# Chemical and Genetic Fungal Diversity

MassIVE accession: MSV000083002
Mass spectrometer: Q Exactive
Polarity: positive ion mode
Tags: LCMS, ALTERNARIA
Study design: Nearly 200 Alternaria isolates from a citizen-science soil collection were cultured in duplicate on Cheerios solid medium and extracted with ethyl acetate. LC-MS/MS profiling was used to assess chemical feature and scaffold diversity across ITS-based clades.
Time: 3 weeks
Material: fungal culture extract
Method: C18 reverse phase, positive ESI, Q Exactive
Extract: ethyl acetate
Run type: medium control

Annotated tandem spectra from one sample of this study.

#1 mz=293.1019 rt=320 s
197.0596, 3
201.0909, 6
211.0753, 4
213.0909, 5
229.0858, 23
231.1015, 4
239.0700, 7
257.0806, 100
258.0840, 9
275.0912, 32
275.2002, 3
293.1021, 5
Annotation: Neutral formula C15H16O6 ([M+H]+); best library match Altenuene, SMILES COc1cc(O)c2c(c1)C1=CC(O)C(O)CC1(C)OC2=O. Compound class: Benzopyrans.
Peak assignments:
- 293.1021 precursor
- 275.0912 C15H15O5+
- 257.0806 C15H13O4+
- 239.0700 C15H11O3+
- 231.1015 C14H15O3+
- 229.0858 C14H13O3+
- 213.0909 C14H13O2+
- 211.0753 C14H11O2+
- 201.0909 C13H13O2+
- 197.0596 C13H9O2+

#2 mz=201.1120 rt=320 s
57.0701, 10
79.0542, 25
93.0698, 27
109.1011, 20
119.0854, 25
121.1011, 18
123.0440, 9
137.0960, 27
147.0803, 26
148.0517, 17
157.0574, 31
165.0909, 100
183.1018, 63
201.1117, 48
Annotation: Ion C10H17O4+, likely [M+H]+ of C10H16O4; structure open.
Peak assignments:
- 201.1117 precursor
- 183.1018 C10H15O3+
- 165.0909 C10H13O2+
- 147.0803 C10H11O+
- 137.0960 C9H13O+
- 123.0440 C7H7O2+
- 121.1011 C9H13+
- 119.0854 C9H11+
- 109.1011 C8H13+
- 93.0698 C7H9+
- 79.0542 C6H7+
- 57.0701 C4H9+

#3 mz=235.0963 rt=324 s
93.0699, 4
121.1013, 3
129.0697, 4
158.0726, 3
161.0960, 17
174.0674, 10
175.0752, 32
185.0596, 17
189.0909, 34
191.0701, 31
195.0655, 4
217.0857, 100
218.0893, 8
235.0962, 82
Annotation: Ion C13H15O4+, likely [M+H]+ of C13H14O4; structure open.
Peak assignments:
- 235.0962 precursor
- 217.0857 C13H13O3+
- 191.0701 C11H11O3+
- 189.0909 C12H13O2+
- 185.0596 C12H9O2+
- 175.0752 C11H11O2+
- 161.0960 C11H13O+
- 129.0697 C10H9+
- 93.0699 C7H9+

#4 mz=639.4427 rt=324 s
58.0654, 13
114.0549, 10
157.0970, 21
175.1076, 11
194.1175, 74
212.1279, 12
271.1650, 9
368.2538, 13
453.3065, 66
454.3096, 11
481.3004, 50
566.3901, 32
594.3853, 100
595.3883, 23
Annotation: Tentative composition C32H59N6O7+.
Peak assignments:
- 594.3853 C30H52N5O7+
- 566.3901 C29H52N5O6+
- 481.3004 C24H41N4O6+
- 453.3065 C23H41N4O5+
- 368.2538 C19H34N3O4+
- 271.1650 C13H23N2O4+
- 212.1279 C11H18NO3+
- 194.1175 C11H16NO2+
- 175.1076 C7H15N2O3+
- 157.0970 C7H13N2O2+
- 114.0549 C5H8NO2+
- 58.0654 C3H8N+

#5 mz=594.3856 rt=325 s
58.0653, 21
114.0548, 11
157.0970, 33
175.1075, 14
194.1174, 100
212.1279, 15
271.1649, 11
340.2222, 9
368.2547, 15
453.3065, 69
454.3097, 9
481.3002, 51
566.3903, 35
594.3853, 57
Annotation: Composition C30H52N5O7+; not identified further. Likely class: Peptidomimetics.
Peak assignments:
- 594.3853 precursor
- 566.3903 C29H52N5O6+
- 453.3065 C23H41N4O5+
- 368.2547 C19H34N3O4+
- 340.2222 C17H30N3O4+
- 271.1649 C13H23N2O4+
- 212.1279 C11H18NO3+
- 194.1174 C11H16NO2+
- 175.1075 C7H15N2O3+
- 157.0970 C7H13N2O2+
- 114.0548 C5H8NO2+
- 58.0653 C3H8N+

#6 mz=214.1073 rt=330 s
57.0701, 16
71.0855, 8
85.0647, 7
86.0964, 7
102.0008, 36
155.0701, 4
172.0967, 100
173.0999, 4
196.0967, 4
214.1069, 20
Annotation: Composition C10H16NO4+; not identified further.
Peak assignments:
- 214.1069 precursor
- 172.0967 C8H14NO3+
- 155.0701 C8H11O3+
- 86.0964 C5H12N+
- 85.0647 C5H9O+
- 71.0855 C5H11+
- 57.0701 C4H9+

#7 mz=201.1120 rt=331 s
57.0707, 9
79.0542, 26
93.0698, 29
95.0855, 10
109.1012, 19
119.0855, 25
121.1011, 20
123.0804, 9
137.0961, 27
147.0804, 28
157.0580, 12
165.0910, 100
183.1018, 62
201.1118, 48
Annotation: Composition C10H17O4+; not identified further.
Peak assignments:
- 201.1118 precursor
- 183.1018 C10H15O3+
- 165.0910 C10H13O2+
- 147.0804 C10H11O+
- 137.0961 C9H13O+
- 123.0804 C8H11O+
- 121.1011 C9H13+
- 119.0855 C9H11+
- 109.1012 C8H13+
- 95.0855 C7H11+
- 93.0698 C7H9+
- 79.0542 C6H7+
- 57.0707 C4H9+

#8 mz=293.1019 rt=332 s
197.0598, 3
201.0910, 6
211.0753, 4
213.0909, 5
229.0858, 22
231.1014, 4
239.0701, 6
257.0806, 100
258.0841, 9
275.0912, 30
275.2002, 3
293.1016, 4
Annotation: Neutral formula C15H16O6 ([M+H]+); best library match Altenuene, SMILES COc1cc(O)c2c(c1)C1=CC(O)C(O)CC1(C)OC2=O. Class: Organoheterocyclic compounds / Benzopyrans.
Peak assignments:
- 293.1016 precursor
- 275.0912 C15H15O5+
- 257.0806 C15H13O4+
- 239.0701 C15H11O3+
- 231.1014 C14H15O3+
- 229.0858 C14H13O3+
- 213.0909 C14H13O2+
- 211.0753 C14H11O2+
- 201.0910 C13H13O2+
- 197.0598 C13H9O2+

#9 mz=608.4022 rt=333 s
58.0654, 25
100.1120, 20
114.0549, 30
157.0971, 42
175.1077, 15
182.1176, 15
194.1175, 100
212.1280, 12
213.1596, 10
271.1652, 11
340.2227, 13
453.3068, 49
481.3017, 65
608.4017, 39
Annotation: Ion C31H54N5O7+, likely [M+H]+ of C31H53N5O7; structure open. Likely class: Peptidomimetics.
Peak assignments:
- 608.4017 precursor
- 481.3017 C24H41N4O6+
- 453.3068 C23H41N4O5+
- 340.2227 C17H30N3O4+
- 271.1652 C13H23N2O4+
- 213.1596 C11H21N2O2+
- 212.1280 C11H18NO3+
- 194.1175 C11H16NO2+
- 182.1176 C10H16NO2+
- 175.1077 C7H15N2O3+
- 157.0971 C7H13N2O2+
- 114.0549 C5H8NO2+
- 100.1120 C6H14N+
- 58.0654 C3H8N+
Possible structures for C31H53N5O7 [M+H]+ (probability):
- 7% CCC(C)C1NC(=O)C2CCCN2C(=O)C(C(C)CC)OC(=O)CCNC(=O)C(C)N(C)C(=O)C(C(C)CC)N(C)C1=O
- 6% CCC(C)C1N=C(O)C2CCCN2C(=O)C(CC(C)C)OC(=O)CCN=C(O)C(C)N(C)C(=O)C(C(C)CC)N(C)C1=O
- 87% not listed

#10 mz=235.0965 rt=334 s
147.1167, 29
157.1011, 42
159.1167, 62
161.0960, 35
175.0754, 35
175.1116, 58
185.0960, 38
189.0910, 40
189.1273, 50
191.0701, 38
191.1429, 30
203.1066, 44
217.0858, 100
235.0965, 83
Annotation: Composition C13H15O4+; not identified further.
Peak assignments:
- 235.0965 precursor
- 217.0858 C13H13O3+
- 191.0701 C11H11O3+
- 189.0910 C12H13O2+
- 175.0754 C11H11O2+
- 161.0960 C11H13O+
- 157.1011 C12H13+
- 147.1167 C11H15+

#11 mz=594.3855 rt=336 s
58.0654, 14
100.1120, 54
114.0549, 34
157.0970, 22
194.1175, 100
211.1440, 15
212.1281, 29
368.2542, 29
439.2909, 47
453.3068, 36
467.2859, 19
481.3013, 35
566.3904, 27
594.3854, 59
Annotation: Composition C30H52N5O7+; not identified further. Likely class: Peptidomimetics.
Peak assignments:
- 594.3854 precursor
- 566.3904 C29H52N5O6+
- 481.3013 C24H41N4O6+
- 467.2859 C23H39N4O6+
- 453.3068 C23H41N4O5+
- 439.2909 C22H39N4O5+
- 368.2542 C19H34N3O4+
- 212.1281 C11H18NO3+
- 211.1440 C11H19N2O2+
- 194.1175 C11H16NO2+
- 157.0970 C7H13N2O2+
- 114.0549 C5H8NO2+
- 100.1120 C6H14N+
- 58.0654 C3H8N+

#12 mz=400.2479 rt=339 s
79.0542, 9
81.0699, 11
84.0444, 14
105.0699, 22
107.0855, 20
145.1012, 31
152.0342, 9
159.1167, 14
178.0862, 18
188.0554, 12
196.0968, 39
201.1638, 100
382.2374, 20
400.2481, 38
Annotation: C24H33NO4, [M+H]+: Altersetin or an isomer (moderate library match). CC=CC=CC1C=CC2CC(C)CCC2C1(C)C(O)=C1C(=O)C(C(C)O)N=C1O The isomer CC=CC=CC1C=CC2CC(C)CCC2C1(C)C(=O)c1c(O)[nH]c(C(C)O)c1O fits about as well. Belongs to Organoheterocyclic compounds > Pyrrolines.
Peak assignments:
- 400.2481 precursor
- 382.2374 C24H32NO3+
- 201.1638 C15H21+
- 196.0968 C10H14NO3+
- 178.0862 C10H12NO2+
- 159.1167 C12H15+
- 152.0342 C7H6NO3+
- 145.1012 C11H13+
- 107.0855 C8H11+
- 105.0699 C8H9+
- 84.0444 C4H6NO+
- 81.0699 C6H9+
- 79.0542 C6H7+

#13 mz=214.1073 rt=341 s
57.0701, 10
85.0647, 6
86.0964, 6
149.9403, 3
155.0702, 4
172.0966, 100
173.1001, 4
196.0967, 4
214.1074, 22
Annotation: Composition C10H16NO4+; not identified further.
Peak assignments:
- 214.1074 precursor
- 172.0966 C8H14NO3+
- 86.0964 C5H12N+
- 85.0647 C5H9O+
- 57.0701 C4H9+

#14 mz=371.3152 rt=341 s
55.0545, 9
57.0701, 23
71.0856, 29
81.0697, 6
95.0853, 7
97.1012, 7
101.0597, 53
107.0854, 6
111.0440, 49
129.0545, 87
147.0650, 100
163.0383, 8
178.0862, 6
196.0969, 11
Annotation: Level 3: C22H42O4 | [M+H]+ | Di(2-ethylhexyl) adipate or isomer | CCCCC(CC)COC(=O)CCCCC(=O)OCC(CC)CCCC. Belongs to Lipids and lipid-like molecules / Fatty Acyls.
Peak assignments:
- 147.0650 C6H11O4+
- 129.0545 C6H9O3+
- 111.0440 C6H7O2+
- 101.0597 C5H9O2+
- 71.0856 C5H11+
- 57.0701 C4H9+
- 55.0545 C4H7+

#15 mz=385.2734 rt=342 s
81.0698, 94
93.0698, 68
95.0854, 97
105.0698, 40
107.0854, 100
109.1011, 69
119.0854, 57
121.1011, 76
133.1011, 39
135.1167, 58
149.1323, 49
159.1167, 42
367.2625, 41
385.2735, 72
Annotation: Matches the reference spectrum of terpestacin. Formula C25H38O4, ion [M+H-H2O]+, structure CC1=CCC2(C)C(=O)C(O)=C(C(C)CO)C2CC=C(C)C(O)CCC(C)=CCC1. Belongs to Organic oxygen compounds / Organooxygen compounds.
Peak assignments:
- 385.2735 precursor
- 367.2625 C25H35O2+
- 159.1167 C12H15+
- 149.1323 C11H17+
- 135.1167 C10H15+
- 133.1011 C10H13+
- 121.1011 C9H13+
- 119.0854 C9H11+
- 109.1011 C8H13+
- 107.0854 C8H11+
- 105.0698 C8H9+
- 95.0854 C7H11+
- 93.0698 C7H9+
- 81.0698 C6H9+

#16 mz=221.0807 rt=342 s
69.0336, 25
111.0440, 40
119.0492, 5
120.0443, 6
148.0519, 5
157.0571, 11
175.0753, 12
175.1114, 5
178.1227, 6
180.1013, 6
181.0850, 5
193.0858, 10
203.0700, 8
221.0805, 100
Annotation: Composition C12H13O4+; not identified further. May be an in-source fragment.
Peak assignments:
- 221.0805 precursor
- 203.0700 C12H11O3+
- 193.0858 C11H13O3+
- 175.0753 C11H11O2+
- 148.0519 C9H8O2+•
- 119.0492 C8H7O+
- 111.0440 C6H7O2+
- 69.0336 C4H5O+

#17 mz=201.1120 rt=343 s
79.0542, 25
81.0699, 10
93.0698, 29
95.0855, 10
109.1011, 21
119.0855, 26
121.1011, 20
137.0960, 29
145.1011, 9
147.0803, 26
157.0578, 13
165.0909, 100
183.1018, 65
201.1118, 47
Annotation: Composition C10H17O4+; not identified further.
Peak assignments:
- 201.1118 precursor
- 183.1018 C10H15O3+
- 165.0909 C10H13O2+
- 147.0803 C10H11O+
- 137.0960 C9H13O+
- 121.1011 C9H13+
- 119.0855 C9H11+
- 109.1011 C8H13+
- 95.0855 C7H11+
- 93.0698 C7H9+
- 81.0699 C6H9+
- 79.0542 C6H7+

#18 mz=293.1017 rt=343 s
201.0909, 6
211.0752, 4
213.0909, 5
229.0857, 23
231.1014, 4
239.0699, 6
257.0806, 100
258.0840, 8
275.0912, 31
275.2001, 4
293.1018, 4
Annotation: Level 2: Altenuene | C15H16O6 | [M+H]+ | COc1cc(O)c2c(c1)C1=CC(O)C(O)CC1(C)OC2=O. Compound class: Organoheterocyclic compounds / Benzopyrans.
Peak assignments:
- 293.1018 precursor
- 275.0912 C15H15O5+
- 257.0806 C15H13O4+
- 239.0699 C15H11O3+
- 231.1014 C14H15O3+
- 229.0857 C14H13O3+
- 213.0909 C14H13O2+
- 211.0752 C14H11O2+
- 201.0909 C13H13O2+

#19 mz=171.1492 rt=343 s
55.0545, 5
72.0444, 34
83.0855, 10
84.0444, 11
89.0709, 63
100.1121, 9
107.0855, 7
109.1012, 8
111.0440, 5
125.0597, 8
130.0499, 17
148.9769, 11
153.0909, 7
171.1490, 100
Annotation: Ion C9H19N2O+, likely [M+H]+ of C9H18N2O; structure open.
Peak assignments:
- 171.1490 precursor
- 109.1012 C8H13+
- 107.0855 C8H11+
- 100.1121 C6H14N+
- 89.0709 C3H9N2O+
- 84.0444 C4H6NO+
- 83.0855 C6H11+
- 72.0444 C3H6NO+
- 55.0545 C4H7+
Possible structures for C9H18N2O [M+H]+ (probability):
- 14% 3-Cyclohexyl-1,1-dimethylurea, CN(C)C(=O)NC1CCCCC1
- 86% not listed

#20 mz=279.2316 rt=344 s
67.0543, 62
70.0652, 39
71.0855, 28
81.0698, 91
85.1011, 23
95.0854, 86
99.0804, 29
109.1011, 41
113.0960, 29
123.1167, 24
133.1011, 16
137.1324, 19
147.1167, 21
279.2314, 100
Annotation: Level 4: C18H31O2+.
Peak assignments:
- 279.2314 precursor
- 147.1167 C11H15+
- 137.1324 C10H17+
- 133.1011 C10H13+
- 123.1167 C9H15+
- 113.0960 C7H13O+
- 109.1011 C8H13+
- 99.0804 C6H11O+
- 95.0854 C7H11+
- 85.1011 C6H13+
- 81.0698 C6H9+
- 71.0855 C5H11+
- 67.0543 C5H7+

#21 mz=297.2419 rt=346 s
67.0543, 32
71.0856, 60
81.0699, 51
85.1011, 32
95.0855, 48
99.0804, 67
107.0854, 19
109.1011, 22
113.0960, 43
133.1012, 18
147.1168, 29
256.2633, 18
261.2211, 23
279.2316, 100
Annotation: Composition C18H33O3+; not identified further.
Peak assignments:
- 279.2316 C18H31O2+
- 261.2211 C18H29O+
- 147.1168 C11H15+
- 133.1012 C10H13+
- 113.0960 C7H13O+
- 109.1011 C8H13+
- 107.0854 C8H11+
- 99.0804 C6H11O+
- 95.0855 C7H11+
- 85.1011 C6H13+
- 81.0699 C6H9+
- 71.0856 C5H11+
- 67.0543 C5H7+

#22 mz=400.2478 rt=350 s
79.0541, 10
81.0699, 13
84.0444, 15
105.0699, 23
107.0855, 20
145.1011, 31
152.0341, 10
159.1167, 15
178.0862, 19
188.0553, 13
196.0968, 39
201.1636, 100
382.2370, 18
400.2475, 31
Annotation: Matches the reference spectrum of Altersetin. Formula C24H33NO4, ion [M+H]+, structure CC=CC=CC1C=CC2CC(C)CCC2C1(C)C(O)=C1C(=O)C(C(C)O)N=C1O. Alternative with the same formula: CC=CC=CC1C=CC2CC(C)CCC2C1(C)C(=O)c1c(O)[nH]c(C(C)O)c1O. Compound class: Organoheterocyclic compounds > Pyrrolines.
Peak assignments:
- 400.2475 precursor
- 382.2370 C24H32NO3+
- 201.1636 C15H21+
- 196.0968 C10H14NO3+
- 178.0862 C10H12NO2+
- 159.1167 C12H15+
- 152.0341 C7H6NO3+
- 145.1011 C11H13+
- 107.0855 C8H11+
- 105.0699 C8H9+
- 84.0444 C4H6NO+
- 81.0699 C6H9+
- 79.0541 C6H7+

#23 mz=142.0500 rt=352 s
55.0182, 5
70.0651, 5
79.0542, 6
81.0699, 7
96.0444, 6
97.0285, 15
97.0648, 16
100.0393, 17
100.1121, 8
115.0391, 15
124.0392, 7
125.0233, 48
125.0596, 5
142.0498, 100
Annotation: Composition C6H8NO3+; not identified further.
Peak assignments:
- 142.0498 precursor
- 125.0233 C6H5O3+
- 124.0392 C6H6NO2+
- 115.0391 C5H7O3+
- 100.0393 C4H6NO2+
- 97.0285 C5H5O2+
- 96.0444 C5H6NO+
- 70.0651 C4H8N+
- 55.0182 C3H3O+

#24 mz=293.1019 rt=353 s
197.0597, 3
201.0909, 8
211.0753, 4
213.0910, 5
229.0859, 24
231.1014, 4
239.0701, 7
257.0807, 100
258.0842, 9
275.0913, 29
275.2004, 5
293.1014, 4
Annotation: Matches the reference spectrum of Altenuene. Formula C15H16O6, ion [M+H]+, structure OC1C=C2c3cc(OC)cc(O)c3C(=O)OC2(C)CC1O. Class: Organoheterocyclic compounds / Benzopyrans.
Peak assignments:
- 293.1014 precursor
- 275.0913 C15H15O5+
- 257.0807 C15H13O4+
- 239.0701 C15H11O3+
- 231.1014 C14H15O3+
- 229.0859 C14H13O3+
- 213.0910 C14H13O2+
- 211.0753 C14H11O2+
- 201.0909 C13H13O2+
- 197.0597 C13H9O2+

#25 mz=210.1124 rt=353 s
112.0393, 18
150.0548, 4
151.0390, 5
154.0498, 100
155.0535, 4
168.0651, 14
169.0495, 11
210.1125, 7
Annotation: Ion C11H16NO3+, likely [M+H]+ of C11H15NO3; structure open.
Peak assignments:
- 210.1125 precursor
- 168.0651 C8H10NO3+
- 154.0498 C7H8NO3+
- 151.0390 C8H7O3+
- 150.0548 C8H8NO2+
- 112.0393 C5H6NO2+

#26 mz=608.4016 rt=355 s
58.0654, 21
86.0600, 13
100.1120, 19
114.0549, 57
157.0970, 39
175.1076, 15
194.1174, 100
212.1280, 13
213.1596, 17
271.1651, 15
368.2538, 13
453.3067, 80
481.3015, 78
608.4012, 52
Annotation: Composition C31H54N5O7+; not identified further. Likely class: Peptidomimetics.
Peak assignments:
- 608.4012 precursor
- 481.3015 C24H41N4O6+
- 453.3067 C23H41N4O5+
- 368.2538 C19H34N3O4+
- 271.1651 C13H23N2O4+
- 213.1596 C11H21N2O2+
- 212.1280 C11H18NO3+
- 194.1174 C11H16NO2+
- 175.1076 C7H15N2O3+
- 157.0970 C7H13N2O2+
- 114.0549 C5H8NO2+
- 100.1120 C6H14N+
- 86.0600 C4H8NO+
- 58.0654 C3H8N+

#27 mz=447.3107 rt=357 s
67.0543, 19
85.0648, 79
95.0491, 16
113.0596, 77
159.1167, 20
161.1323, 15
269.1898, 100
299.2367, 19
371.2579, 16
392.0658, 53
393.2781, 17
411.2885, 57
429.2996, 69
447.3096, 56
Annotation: Composition C27H43O5+; not identified further. Likely class: Steroids and steroid derivatives.
Peak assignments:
- 447.3096 precursor
- 429.2996 C27H41O4+
- 411.2885 C27H39O3+
- 393.2781 C27H37O2+
- 371.2579 C24H35O3+
- 299.2367 C21H31O+
- 269.1898 C19H25O+
- 161.1323 C12H17+
- 159.1167 C12H15+
- 113.0596 C6H9O2+
- 95.0491 C6H7O+
- 85.0648 C5H9O+
- 67.0543 C5H7+

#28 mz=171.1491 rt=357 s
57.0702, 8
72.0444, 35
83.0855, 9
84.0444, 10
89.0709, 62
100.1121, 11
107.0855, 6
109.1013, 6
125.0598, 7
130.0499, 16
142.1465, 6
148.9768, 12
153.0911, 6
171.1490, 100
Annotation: Ion C9H19N2O+, likely [M+H]+ of C9H18N2O; structure open.
Peak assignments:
- 171.1490 precursor
- 109.1013 C8H13+
- 107.0855 C8H11+
- 100.1121 C6H14N+
- 89.0709 C3H9N2O+
- 84.0444 C4H6NO+
- 83.0855 C6H11+
- 72.0444 C3H6NO+
- 57.0702 C4H9+
Possible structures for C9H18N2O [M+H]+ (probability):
- 14% 3-Cyclohexyl-1,1-dimethylurea, CN(C)C(=O)NC1CCCCC1
- 86% not listed

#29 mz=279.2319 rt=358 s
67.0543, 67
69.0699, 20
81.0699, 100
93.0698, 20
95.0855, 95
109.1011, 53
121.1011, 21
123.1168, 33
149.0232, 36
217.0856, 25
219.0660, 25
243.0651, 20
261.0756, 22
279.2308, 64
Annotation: Level 4: C18H31O2+.
Peak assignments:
- 279.2308 precursor
- 123.1168 C9H15+
- 121.1011 C9H13+
- 109.1011 C8H13+
- 95.0855 C7H11+
- 93.0698 C7H9+
- 81.0699 C6H9+
- 69.0699 C5H9+
- 67.0543 C5H7+

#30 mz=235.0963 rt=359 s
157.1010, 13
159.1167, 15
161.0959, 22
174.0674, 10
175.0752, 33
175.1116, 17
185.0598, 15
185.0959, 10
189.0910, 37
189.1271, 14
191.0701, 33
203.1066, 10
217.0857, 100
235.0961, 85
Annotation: Ion C13H15O4+, likely [M+H]+ of C13H14O4; structure open.
Peak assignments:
- 235.0961 precursor
- 217.0857 C13H13O3+
- 191.0701 C11H11O3+
- 189.0910 C12H13O2+
- 185.0598 C12H9O2+
- 175.0752 C11H11O2+
- 161.0959 C11H13O+
- 157.1010 C12H13+
